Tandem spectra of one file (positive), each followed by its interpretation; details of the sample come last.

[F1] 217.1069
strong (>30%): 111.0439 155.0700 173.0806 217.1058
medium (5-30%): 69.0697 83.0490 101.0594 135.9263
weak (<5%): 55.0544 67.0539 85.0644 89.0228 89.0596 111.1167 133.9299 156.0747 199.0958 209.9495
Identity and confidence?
The ion is C10H17O5+. Observed at 10.8 min.

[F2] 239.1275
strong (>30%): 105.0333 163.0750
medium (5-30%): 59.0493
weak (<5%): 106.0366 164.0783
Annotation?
Likely formula C13H18O4 ([M+H]+, ion C13H19O4+). Observed at 10.1 min.
Chance of each structure for C13H18O4 [M+H]+: 0.14 2-[2-(2-methoxyethoxy)ethoxy]-1-phenylethanone, COCCOCCOCC(=O)c1ccccc1 | 0.09 1-(2-hydroxypropoxy)propan-2-yl benzoate, CC(O)COCC(C)OC(=O)c1ccccc1 | 0.77 something else

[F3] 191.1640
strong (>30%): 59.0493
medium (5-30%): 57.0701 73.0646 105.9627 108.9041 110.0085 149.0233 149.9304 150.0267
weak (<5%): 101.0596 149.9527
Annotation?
Likely formula C10H22O3 ([M+H]+, ion C10H23O3+). Observed at 9.9 min.
Chance of each structure for C10H22O3 [M+H]+: 0.17 1-(1-butoxypropan-2-yloxy)propan-2-ol, CCCCOCC(C)OCC(C)O | 0.03 3-(3-butoxypropoxy)propan-1-ol, CCCCOCCCOCCCO (in silico) | 0.80 something else

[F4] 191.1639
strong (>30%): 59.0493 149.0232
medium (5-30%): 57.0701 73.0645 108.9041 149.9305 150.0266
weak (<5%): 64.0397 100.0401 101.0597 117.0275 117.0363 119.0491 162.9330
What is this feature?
Likely formula C10H22O3 ([M+H]+, ion C10H23O3+). Class: Organooxygen compounds. Observed at 10.8 min.
Chance of each structure for C10H22O3 [M+H]+: 0.17 1-(1-butoxypropan-2-yloxy)propan-2-ol, CCCCOCC(C)OCC(C)O | 0.03 3-(3-butoxypropoxy)propan-1-ol, CCCCOCCCOCCCO (in silico) | 0.80 something else

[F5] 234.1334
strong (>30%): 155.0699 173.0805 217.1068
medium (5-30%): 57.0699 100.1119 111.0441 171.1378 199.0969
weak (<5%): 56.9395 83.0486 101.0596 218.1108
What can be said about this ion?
The ion is C10H20NO5+. Observed at 10.4 min.

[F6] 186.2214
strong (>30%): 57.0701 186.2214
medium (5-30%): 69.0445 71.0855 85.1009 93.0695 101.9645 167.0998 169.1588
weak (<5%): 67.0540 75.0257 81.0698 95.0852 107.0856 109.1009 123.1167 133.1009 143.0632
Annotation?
The ion is C12H28N+. Observed at 9.8 min.

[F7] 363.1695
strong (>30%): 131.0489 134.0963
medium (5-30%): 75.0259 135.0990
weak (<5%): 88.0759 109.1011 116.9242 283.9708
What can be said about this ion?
The ion is C22H23N2O3+. Another ion of the same compound would help confirm this. Observed at 10.2 min.

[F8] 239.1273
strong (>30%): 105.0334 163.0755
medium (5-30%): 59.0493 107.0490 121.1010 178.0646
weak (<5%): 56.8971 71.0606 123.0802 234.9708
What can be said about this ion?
Likely formula C13H18O4 ([M+H]+, ion C13H19O4+). Observed at 9.9 min.
Chance of each structure for C13H18O4 [M+H]+: 0.14 2-[2-(2-methoxyethoxy)ethoxy]-1-phenylethanone, COCCOCCOCC(=O)c1ccccc1 | 0.09 1-(2-hydroxypropoxy)propan-2-yl benzoate, CC(O)COCC(C)OC(=O)c1ccccc1 | 0.77 something else

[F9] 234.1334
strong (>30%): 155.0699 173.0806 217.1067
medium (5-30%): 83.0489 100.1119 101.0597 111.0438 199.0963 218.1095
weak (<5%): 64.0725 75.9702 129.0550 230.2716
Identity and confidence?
The ion is C10H20NO5+. Observed at 10.2 min.

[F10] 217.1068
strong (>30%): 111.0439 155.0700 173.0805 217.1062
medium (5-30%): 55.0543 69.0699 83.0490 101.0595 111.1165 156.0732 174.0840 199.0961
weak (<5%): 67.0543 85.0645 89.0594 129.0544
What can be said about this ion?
The ion is C10H17O5+. Observed at 9.6 min.

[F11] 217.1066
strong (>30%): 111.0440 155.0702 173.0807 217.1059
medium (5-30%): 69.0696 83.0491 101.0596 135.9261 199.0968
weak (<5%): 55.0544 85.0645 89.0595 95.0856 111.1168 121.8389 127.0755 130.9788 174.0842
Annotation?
The ion is C10H17O5+. Observed at 10.6 min.

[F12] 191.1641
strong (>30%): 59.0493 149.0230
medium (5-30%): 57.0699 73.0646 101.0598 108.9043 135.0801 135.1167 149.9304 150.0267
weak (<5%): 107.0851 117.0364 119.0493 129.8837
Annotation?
Likely formula C10H22O3 ([M+H]+, ion C10H23O3+). Observed at 10.6 min.
Chance of each structure for C10H22O3 [M+H]+: 0.17 1-(1-butoxypropan-2-yloxy)propan-2-ol, CCCCOCC(C)OCC(C)O | 0.03 3-(3-butoxypropoxy)propan-1-ol, CCCCOCCCOCCCO (in silico) | 0.80 something else

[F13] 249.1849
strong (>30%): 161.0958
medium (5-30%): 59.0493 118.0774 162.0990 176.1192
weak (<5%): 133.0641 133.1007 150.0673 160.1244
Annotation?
The ion is C16H25O2+. Observed at 10.2 min.

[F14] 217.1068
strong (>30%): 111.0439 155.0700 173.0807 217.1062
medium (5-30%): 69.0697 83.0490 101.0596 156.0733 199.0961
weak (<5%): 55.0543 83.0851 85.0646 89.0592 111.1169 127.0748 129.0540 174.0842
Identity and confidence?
The ion is C10H17O5+. Observed at 9.7 min.

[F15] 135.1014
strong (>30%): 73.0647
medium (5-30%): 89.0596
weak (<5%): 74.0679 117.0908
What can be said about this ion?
The ion is C6H15O3+. Class: Organooxygen compounds. Observed at 10.7 min.

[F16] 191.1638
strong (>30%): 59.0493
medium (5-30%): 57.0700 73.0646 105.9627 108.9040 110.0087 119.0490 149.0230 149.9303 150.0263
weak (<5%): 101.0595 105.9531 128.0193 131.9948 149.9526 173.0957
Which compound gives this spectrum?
Likely formula C10H22O3 ([M+H]+, ion C10H23O3+). Class: Organooxygen compounds. Observed at 10.1 min.
Chance of each structure for C10H22O3 [M+H]+: 0.17 1-(1-butoxypropan-2-yloxy)propan-2-ol, CCCCOCC(C)OCC(C)O | 0.03 3-(3-butoxypropoxy)propan-1-ol, CCCCOCCCOCCCO (in silico) | 0.80 something else

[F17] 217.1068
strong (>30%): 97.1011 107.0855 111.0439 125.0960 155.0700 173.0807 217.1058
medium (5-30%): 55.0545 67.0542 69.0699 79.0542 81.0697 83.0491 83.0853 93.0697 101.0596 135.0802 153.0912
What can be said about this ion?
The ion is C10H17O5+. Observed at 10.3 min.

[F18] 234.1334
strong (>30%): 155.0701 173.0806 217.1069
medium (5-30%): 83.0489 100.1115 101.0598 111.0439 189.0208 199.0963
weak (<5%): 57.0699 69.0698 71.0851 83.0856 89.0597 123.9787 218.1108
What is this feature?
The ion is C10H20NO5+. Observed at 10.8 min.

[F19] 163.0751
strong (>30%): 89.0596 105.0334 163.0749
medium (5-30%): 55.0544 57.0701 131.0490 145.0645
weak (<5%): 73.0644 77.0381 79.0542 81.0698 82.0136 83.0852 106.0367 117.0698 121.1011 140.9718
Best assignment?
The ion is C10H11O2+. May be an in-source fragment. Observed at 10.0 min.

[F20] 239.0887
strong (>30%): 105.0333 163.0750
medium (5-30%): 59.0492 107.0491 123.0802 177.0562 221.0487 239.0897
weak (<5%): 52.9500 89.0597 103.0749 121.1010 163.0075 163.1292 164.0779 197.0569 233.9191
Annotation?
The ion is C10H16NaO5+. Another ion of the same compound would help confirm this. Observed at 10.0 min.

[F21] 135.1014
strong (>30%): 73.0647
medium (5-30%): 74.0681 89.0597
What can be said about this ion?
The ion is C6H15O3+. Observed at 10.9 min.

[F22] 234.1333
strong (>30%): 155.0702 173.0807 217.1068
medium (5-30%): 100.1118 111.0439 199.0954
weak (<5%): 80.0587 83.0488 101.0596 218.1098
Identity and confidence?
The ion is C10H20NO5+. Observed at 10.0 min.

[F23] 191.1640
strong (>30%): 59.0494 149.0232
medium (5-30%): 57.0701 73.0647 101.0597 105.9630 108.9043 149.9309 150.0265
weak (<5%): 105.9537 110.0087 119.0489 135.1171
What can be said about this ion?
Likely formula C10H22O3 ([M+H]+, ion C10H23O3+). Observed at 10.3 min.
Chance of each structure for C10H22O3 [M+H]+: 0.17 1-(1-butoxypropan-2-yloxy)propan-2-ol, CCCCOCC(C)OCC(C)O | 0.03 3-(3-butoxypropoxy)propan-1-ol, CCCCOCCCOCCCO (in silico) | 0.80 something else

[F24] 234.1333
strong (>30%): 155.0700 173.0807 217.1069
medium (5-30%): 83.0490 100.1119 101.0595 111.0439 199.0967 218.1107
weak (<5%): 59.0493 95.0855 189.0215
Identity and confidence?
The ion is C10H20NO5+. Observed at 9.8 min.

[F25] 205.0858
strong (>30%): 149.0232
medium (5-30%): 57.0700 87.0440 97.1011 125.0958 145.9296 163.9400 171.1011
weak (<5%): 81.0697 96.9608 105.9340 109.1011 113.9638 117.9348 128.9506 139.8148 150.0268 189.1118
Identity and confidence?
The ion is C12H13O3+. Observed at 9.5 min.
Chance of each structure for C12H14O4 [M+H-H2O]+: 0.30 Diethyl phthalate, CCOC(=O)c1ccccc1C(=O)OCC | 0.11 Monobutyl phthalate, CCCCOC(=O)c1ccccc1C(=O)O | 0.59 something else

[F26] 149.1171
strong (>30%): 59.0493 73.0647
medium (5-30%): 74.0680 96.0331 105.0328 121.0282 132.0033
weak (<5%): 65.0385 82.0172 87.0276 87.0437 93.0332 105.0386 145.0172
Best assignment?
Likely formula C7H16O3 ([M+H]+, ion C7H17O3+). Observed at 9.6 min.

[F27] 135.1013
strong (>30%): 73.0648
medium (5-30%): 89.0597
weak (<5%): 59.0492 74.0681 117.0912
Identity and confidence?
The ion is C6H15O3+. Observed at 10.6 min.

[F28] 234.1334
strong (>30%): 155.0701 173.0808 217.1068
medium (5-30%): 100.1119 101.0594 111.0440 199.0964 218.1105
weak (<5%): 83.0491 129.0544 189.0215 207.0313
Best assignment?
The ion is C10H20NO5+. Observed at 9.6 min.

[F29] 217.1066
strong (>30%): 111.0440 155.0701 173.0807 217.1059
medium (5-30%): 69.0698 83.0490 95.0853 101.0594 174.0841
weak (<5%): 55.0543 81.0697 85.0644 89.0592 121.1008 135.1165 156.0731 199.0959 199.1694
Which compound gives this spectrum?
The ion is C10H17O5+. Observed at 10.1 min.

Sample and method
Listed for the study as a whole: Aspergillaceae sp., Meruliaceae sp.
Instrument: Q Exactive Plus
Run details: extract: ethanol swab extract; method: reverse phase LC-MS/MS, Q Exactive Plus; material: surface swab of wetted wood coupon (microbial growth)
Study: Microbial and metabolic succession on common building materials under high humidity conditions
